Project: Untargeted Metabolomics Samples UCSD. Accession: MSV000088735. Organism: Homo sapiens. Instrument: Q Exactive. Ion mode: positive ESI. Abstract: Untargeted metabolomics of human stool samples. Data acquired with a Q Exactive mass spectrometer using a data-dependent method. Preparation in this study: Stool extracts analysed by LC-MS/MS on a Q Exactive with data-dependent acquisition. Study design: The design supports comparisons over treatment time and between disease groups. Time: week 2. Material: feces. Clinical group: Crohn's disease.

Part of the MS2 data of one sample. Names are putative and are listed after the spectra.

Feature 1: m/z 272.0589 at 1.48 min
>50%:
208.043 [C10H10NO2S+ loss of CH2O2 + H2O] 166.032 [C8H8NOS+]
20-50%:
140.017 [C6H6NOS+]
5-20%:
226.053 [C10H12NO3S+ loss of CH2O2] 209.047 194.027 [C9H8NO2S+ loss of C2H6O3] 182.027 [C8H8NO2S+ loss of C3H6O3] 272.059 [C11H14NO5S+ precursor] 167.016 [C8H7O2S+] 167.036
<5%:
108.045 [C6H6NO+] 116.071 149.006 84.960 227.057 230.048 109.052 248.900 212.038 192.911 210.039 90.977 141.020 190.033 236.038 174.900 232.928 266.911
Feature 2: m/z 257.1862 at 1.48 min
>50%:
257.186 [C13H25N2O3+ precursor]
5-20%:
211.181 [C12H23N2O+ loss of CH2O2]
<5%:
216.951 86.097 [C5H12N+] 214.000 142.032 212.184 84.960 89.060 128.107 [C7H14NO+] 133.086 215.274 58.066 [C3H8N+] 248.021 191.801 234.962 92.081 228.037 253.880 58.059 152.108
Feature 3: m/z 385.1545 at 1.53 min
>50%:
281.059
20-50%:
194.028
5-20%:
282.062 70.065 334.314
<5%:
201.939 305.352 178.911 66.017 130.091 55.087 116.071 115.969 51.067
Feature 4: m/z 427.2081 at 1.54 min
>50%:
343.166 [C19H23N2O4+ loss of CH8O4] 120.081 [C8H10N+]
20-50%:
391.186 [C20H27N2O6+ loss of 2 H2O] 198.092 [C13H12NO+] 265.155 [C14H21N2O3+] 344.169
5-20%:
196.097 [C10H14NO3+] 373.176 [C20H25N2O5+ loss of 3 H2O] 409.196 264.123 [C14H18NO4+] 246.112 [C14H16NO3+] 297.160 [C18H21N2O2+] 230.118 [C14H16NO2+] 72.081 [C4H10N+] 118.087 [C5H12NO2+] 171.081 [C12H11O+] 210.092 [C14H12NO+] 121.085 392.191 343.145 228.102 [C14H14NO2+] 132.081 [C9H10N+] 202.087 [C12H12NO2+] 410.201 150.092 [C9H12NO+]
<5%:
91.054 [C7H7+] 374.182 116.071 [C5H10NO2+]
Feature 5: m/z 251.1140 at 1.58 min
>50%:
191.093 [C9H11N4O+ loss of C2H4O2] 251.114 [C11H15N4O3+ precursor]
5-20%:
192.097 193.109 [C9H13N4O+ loss of C2H2O2]
<5%:
149.082 [C7H9N4+] 205.134 121.076 210.951 84.081 86.097 148.074 118.853
Feature 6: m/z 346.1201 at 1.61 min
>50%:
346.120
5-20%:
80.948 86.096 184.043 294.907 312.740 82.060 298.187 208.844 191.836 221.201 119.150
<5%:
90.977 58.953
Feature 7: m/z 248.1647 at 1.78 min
>50%:
248.165 [C15H22NO2+ precursor]
5-20%:
233.141 [C14H19NO2+•]
<5%:
234.145 85.029 [C4H5O2+] 186.092 [C12H12NO+ loss of C3H10O] 62.040 86.032 224.928 215.131
Feature 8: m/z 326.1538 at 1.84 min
>50%:
126.092 [C7H12NO+]
20-50%:
309.127 [C15H21N2O3S+ loss of NH3] 267.116 [C13H19N2O2S+ loss of C2H5NO] 84.081 [C5H10N+]
5-20%:
72.045 [C3H6NO+] 326.154 [C15H24N3O3S+ precursor] 291.116 [C15H19N2O2S+ loss of H2O + NH3] 127.095 197.019 160.079 [C7H14NOS+] 310.129 67.055 [C5H7+]
<5%:
268.120 184.043 [C8H10NO2S+] 158.064 [C7H12NOS+] 247.119 140.017 91.891 306.911 128.107 169.861 303.920 192.903 280.971 68.098 66.036
Feature 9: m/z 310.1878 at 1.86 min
>50%:
310.188 [C14H24N5O3+ precursor] 177.114
20-50%:
126.092 [C7H12NO+] 84.081 [C5H10N+] 240.146 [C10H18N5O2+ loss of C4H6O]
5-20%:
197.019 293.059 195.125 [C9H15N4O+] 70.066 [C4H8N+] 184.043 184.097 [C9H14NO3+] 116.071 [C5H10NO2+] 86.097 [C5H12N+] 179.129 [C9H15N4+] 266.151 [C13H20N3O3+ loss of CH4N2] 269.059 256.942 193.901 56.083 76.976
<5%:
53.072
Feature 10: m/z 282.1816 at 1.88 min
>50%:
89.060 238.191 [C13H24N3O+ loss of CO2] 114.092 [C6H12NO+] 82.065 [C5H8N+] 282.181 [C14H24N3O3+ precursor] 133.086
20-50%:
259.040 241.029 84.081 [C5H10N+]
5-20%:
205.135 [C12H17N2O+ loss of C2H7NO2] 72.081 [C4H10N+] 107.049 [C7H7O+] 113.964 264.045 193.967 70.065 [C4H8N+] 239.195 131.974 197.040 264.171 [C14H22N3O2+ loss of H2O] 108.081 [C7H10N+] 181.132 260.042 126.092 [C7H12NO+] 99.044 [C5H7O2+] 195.024 222.160 [C12H20N3O+ loss of C2H4O2] 112.076 [C6H10NO+]
Feature 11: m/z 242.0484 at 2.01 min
>50%:
182.027 [C8H8NO2S+ loss of C2H4O2]
20-50%:
154.032 [C7H8NOS+ loss of C3H4O3]
5-20%:
224.038 [C10H10NO3S+ loss of H2O] 183.031 196.043 [C9H10NO2S+ loss of CH2O2]
<5%:
110.060 242.048 [C10H12NO4S+ precursor] 225.041 140.017 184.023 155.036
Feature 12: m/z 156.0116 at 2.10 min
>50%:
156.012 [C6H6NO2S+ precursor]
20-50%:
128.017 [C5H6NOS+ loss of CO] 108.044 [C6H6NO+ loss of OS] 80.050 [C5H6N+ loss of CO2S]
5-20%:
113.964 [C3NO2S+ loss of C3H6] 106.992 125.003 72.081 72.937
<5%:
97.008 78.997 107.037 126.956 138.001 [C6H4NOS+ loss of H2O] 129.020 53.940 95.036 133.950 131.975 97.065 111.969 128.108 81.053 109.048 90.948 69.070 85.945 110.006 [C5H4NS+ loss of CH2O2]
Feature 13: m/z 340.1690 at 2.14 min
>50%:
340.169 [C16H26N3O3S+ precursor] 72.081 [C4H10N+]
20-50%:
194.028 [C9H8NO2S+] 84.081 [C5H10N+] 157.134 [C8H17N2O+] 140.107 [C8H14NO+] 323.143 [C16H23N2O3S+ loss of NH3] 210.059 [C10H12NO2S+]
5-20%:
128.107 [C7H14NO+] 158.097 [C11H12N+] 281.132 [C14H21N2O2S+ loss of C2H5NO] 86.097 [C5H12N+] 241.116 209.075 [C10H13N2OS+] 158.051 70.065 [C4H8N+] 182.082 [C9H12NO3+] 251.085 [C12H15N2O2S+ loss of C4H11NO] 310.141 87.044 [C4H7O2+] 164.071 [C9H10NO2+] 130.065 [C9H8N+] 307.753 101.060 [C5H9O2+] 129.111 91.892 98.060 [C5H8NO+] 149.035 [C7H5N2O2+]
Feature 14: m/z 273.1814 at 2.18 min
>50%:
128.107 [C7H14NO+]
20-50%:
255.170 [C13H23N2O3+ loss of H2O] 86.097 [C5H12N+]
5-20%:
145.134 [C7H17N2O+] 129.111 72.045 [C3H6NO+] 214.144 [C11H20NO3+ loss of C2H5NO] 273.181 [C13H25N2O4+ precursor] 256.174
<5%:
146.118 196.134 [C11H18NO2+ loss of C2H7NO2] 60.045 [C2H6NO+] 69.070 [C5H9+] 101.071 90.977 229.109 87.100 111.044 84.081 [C5H10N+] 116.071 [C5H10NO2+] 72.081 [C4H10N+]
Feature 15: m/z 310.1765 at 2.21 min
>50%:
292.166 [C15H22N3O3+ loss of H2O] 233.129 [C13H17N2O2+ loss of C2H7NO2] 250.155 [C13H20N3O2+ loss of C2H4O2] 310.176 [C15H24N3O4+ precursor]
20-50%:
86.097 [C5H12N+]
5-20%:
165.066 [C8H9N2O2+] 293.169 70.066 [C4H8N+] 84.081 [C5H10N+] 234.133 101.060 [C5H9O2+] 72.081 [C4H10N+] 251.140 [C13H19N2O3+ loss of C2H5NO] 177.066 [C9H9N2O2+] 136.076 [C8H10NO+]
<5%:
169.134 [C9H17N2O+] 251.159 86.060 164.071 108.045 82.918 120.081 306.066 152.805 110.072 132.867 103.089 61.049
Feature 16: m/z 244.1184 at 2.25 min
>50%:
70.065 [C4H8N+] 198.113 [C10H16NO3+ loss of CH2O2]
20-50%:
226.107 [C11H16NO4+ loss of H2O]
5-20%:
116.071 [C5H10NO2+] 86.097 [C5H12N+] 101.060 [C5H9O2+] 111.044 [C6H7O2+] 184.054 199.117 84.081 [C5H10N+] 129.055 [C6H9O3+]
<5%:
214.017 83.049 [C5H7O+] 124.040 [C6H6NO2+] 244.118 [C11H18NO5+ precursor] 169.086 [C9H13O3+ loss of C2H5NO2] 175.108 163.112 72.081 71.069 167.107 55.055 120.081 105.070 210.807 209.118 98.060 105.943
Feature 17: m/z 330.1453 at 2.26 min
>50%:
330.145 [C17H20N3O4+ precursor]
5-20%:
286.155 [C16H20N3O2+ loss of CO2] 312.135 [C17H18N3O3+ loss of H2O] 86.097 [C5H12N+] 245.108 288.151
<5%:
243.113 [C14H15N2O2+ loss of C3H5NO2] 70.065 [C4H8N+] 217.097 [C12H13N2O2+] 185.165 72.081 [C4H10N+] 58.066 [C3H8N+] 314.131 287.160 213.160 84.081 [C5H10N+] 229.061 [C12H9N2O3+] 140.017 287.102 [C15H15N2O4+ loss of C2H5N] 170.118 [C9H16NO2+] 84.045 [C4H6NO+] 268.145 [C16H18N3O+ loss of CH2O3] 284.139 [C16H18N3O2+ loss of CH2O2] 175.087 [C10H11N2O+] 116.071 [C5H10NO2+] 231.057 245.120 313.137
Feature 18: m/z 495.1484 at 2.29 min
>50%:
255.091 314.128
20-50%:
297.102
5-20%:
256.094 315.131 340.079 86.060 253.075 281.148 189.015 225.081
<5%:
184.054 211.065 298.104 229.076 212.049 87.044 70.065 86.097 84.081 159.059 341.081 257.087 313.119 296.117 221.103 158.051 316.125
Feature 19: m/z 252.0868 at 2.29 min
>50%:
134.045 [C4H8NO4+ (piece *NC(CC(=O)O)C(=O)O)] 91.054 [C7H7+ benzyl/tropylium]
20-50%:
88.039 [C3H6NO2+]
5-20%:
116.034 [C4H6NO3+] 74.024 [C2H4NO2+] 92.058 234.076 [C12H12NO4+ loss of H2O]
<5%:
135.048 252.086 [C12H14NO5+ precursor] 70.065 114.091 87.044 72.081 86.097 70.029 [C3H4NO+] 84.081 206.081 [C11H12NO3+ loss of CH2O2] 79.054 185.208 54.936 165.211 90.977 89.060 51.990 83.892 69.981 53.045
Feature 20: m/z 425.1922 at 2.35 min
>50%:
389.171 [C20H25N2O6+ loss of 2 H2O] 341.150 [C19H21N2O4+ loss of CH8O4] 116.071 [C5H10NO2+]
20-50%:
263.139 [C14H19N2O3+] 264.123 [C14H18NO4+] 120.081 [C8H10N+] 390.174 70.065 [C4H8N+] 198.092 [C13H12NO+] 84.081 [C5H10N+] 246.112 [C14H16NO3+] 407.182 [C20H27N2O7+ loss of H2O]
5-20%:
72.081 [C4H10N+] 86.097 [C5H12N+] 114.055 [C5H8NO2+] 124.076 [C7H10NO+] 342.154 171.080 [C12H11O+] 220.935 84.045 [C4H6NO+] 90.977 194.082 [C10H12NO3+] 228.101 91.892 162.092 [C10H12NO+] 86.060 [C4H8NO+] 132.081 [C9H10N+] 184.043
Feature 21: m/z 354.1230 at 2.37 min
>50%:
354.123 [C17H18FN3NaO3+ precursor]
20-50%:
70.065 [C4H8N+] 112.076 [C6H10NO+]
5-20%:
312.138 171.113 [C8H15N2O2+] 86.097 [C5H12N+] 140.017 253.100 [C15H15FNaO+] 84.081 [C5H10N+] 194.064 295.111 72.081 [C4H10N+]
<5%:
224.075 [C14H9FN2+•] 124.076 [C7H10NO+] 336.137 166.032 91.891 128.071 [C6H10NO2+] 263.103 [C14H14N3NaO+•] 173.075 294.128 116.071 [C5H10NO2+] 214.108 312.202 236.073 [C12H11FNO3+] 121.085 86.060 [C4H8NO+] 308.902
Feature 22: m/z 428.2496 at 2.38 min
>50%:
89.060 [C4H9O2+] 87.044 [C4H7O2+]
20-50%:
133.086 [C6H13O3+] 411.223 [C18H35O10+ loss of NH3] 99.044 [C5H7O2+] 111.044 [C6H7O2+] 155.071 [C8H11O3+] 69.034 [C4H5O+]
5-20%:
83.049 [C5H7O+] 131.071 [C6H11O3+] 70.066 125.060 [C7H9O2+] 412.226 175.097 [C8H15O4+] 243.123 137.060 [C8H9O2+] 141.055 [C7H9O3+] 86.097 151.097 [C6H15O4+] 117.055 [C5H9O3+] 177.113 [C8H17O4+] 95.049 [C6H7O+] 261.133 110.060 84.081 199.097 [C10H15O4+] 305.159 72.081

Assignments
1 (272.0589): C11H14NO5S+; most likely C11H13NO5S as [M+H]+. No structure assigned. Estimated probability 0.99.
Candidates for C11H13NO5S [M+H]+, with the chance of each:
  CC(=O)Nc1ccc(O)c(SCC(O)C(=O)O)c1 (in silico) (0.22)
  none of these (0.78)
2 (257.1862): Composition C13H25N2O3+; not identified further. Estimated probability 0.95.
3 (385.1545): Unknown.
4 (427.2081): C20H31N2O8+; most likely C20H30N2O8 as [M+H]+. No structure assigned.
Candidates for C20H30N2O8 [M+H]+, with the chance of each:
  CC(C)C(NC(=O)C(Cc1ccccc1)NCC(=O)C(O)C(O)C(O)CO)C(=O)O (in silico) (0.13)
  none of these (0.87)
5 (251.1140): The ion is best explained as C11H15N4O3+.
6 (346.1201): Unassigned.
7 (248.1647): Composition C15H22NO2+; not identified further. Estimated probability 0.96.
Candidates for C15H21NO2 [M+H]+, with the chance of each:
  1-butyl-6,7-dimethoxy-3,4-dihydroisoquinoline, CCCCC1=NCCc2cc(OC)c(OC)cc21 (0.10)
  Naxagolide, CCCN1CCOC2c3cc(O)ccc3CCC21 (0.03)
  none of these (0.87)
8 (326.1538): C15H24N3O3S+; most likely C15H20N2O3S as [M+NH4]+. No structure assigned. Estimated probability 0.89.
9 (310.1878): Composition C14H24N5O3+; not identified further. Another ion of the same compound would help confirm this. Estimated probability 0.91.
10 (282.1816): C14H24N3O3+; most likely C14H23N3O3 as [M+H]+. No structure assigned. Estimated probability 0.81.
11 (242.0484): C10H12NO4S+; most likely C10H11NO4S as [M+H]+. No structure assigned. Estimated probability 0.89.
Candidates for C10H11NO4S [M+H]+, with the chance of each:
  2-(5-acetamido-2-hydroxyphenyl)sulfanylacetic acid, CC(=O)Nc1ccc(O)c(SCC(=O)O)c1 (0.50)
  none of these (0.50)
12 (156.0116): C6H6NO2S+; most likely C6H5NO2S as [M+H]+. No structure assigned. Estimated probability 0.92.
13 (340.1690): Ion formula probably C16H26N3O3S+. Estimated probability 0.57.
14 (273.1814): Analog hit: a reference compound | CCCC(=O)NCCCCCNC(C)=O | [M+H]+ | delta +58.0055 | +C2H2O2. Ion C13H25N2O4+, neutral C13H24N2O4. The scaffold is a hypothesis.
15 (310.1765): C15H24N3O4+; most likely C15H23N3O4 as [M+H]+. No structure assigned.
16 (244.1184): C11H18NO5+; most likely C11H17NO5 as [M+H]+. No structure assigned. Estimated probability 0.96.
Candidates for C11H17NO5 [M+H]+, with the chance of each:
  O=C(O)CCCCC(=O)N1CCCC1C(=O)O (in silico) (0.20)
  CC(CCC(=O)OC(=O)C1CCCN1)C(=O)O (0.03)
  none of these (0.77)
17 (330.1453): C17H20N3O4+; most likely C17H19N3O4 as [M+H]+. No structure assigned.
Candidates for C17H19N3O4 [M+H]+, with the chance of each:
  O=C(O)c1cn(C2CC2)c2cc(N3CCNCC3)c(O)cc2c1=O (0.13)
  CC1COc2c(N3CCNCC3)ccc3c(=O)c(C(=O)O)cn1c23 (in silico) (0.03)
  none of these (0.84)
18 (495.1484): Unassigned.
19 (252.0868): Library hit: Phenylacetylaspartic acid; C12H13NO5; [M+H]+; O=C(O)CC(NC(=O)Cc1ccccc1)C(=O)O. Regioisomers cannot be ruled out by MS2.
20 (425.1922): C20H29N2O8+; most likely C20H28N2O8 as [M+H]+. No structure assigned.
Candidates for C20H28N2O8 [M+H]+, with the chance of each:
  O=C(CNC(Cc1ccccc1)C(=O)N1CCCC1C(=O)O)C(O)C(O)C(O)CO (in silico) (0.13)
  O=C(O)C1CCCN1C(=O)C(Cc1ccccc1)NCC1(O)OC(CO)C(O)C1O (in silico) (0.04)
  none of these (0.83)
21 (354.1230): C17H18FN3NaO3+; most likely C17H18FN3O3 as [M+Na]+. No structure assigned. Another ion of the same compound would help confirm this. Estimated probability 0.93.
22 (428.2496): Composition C18H38NO10+; not identified further. Estimated probability 0.99.
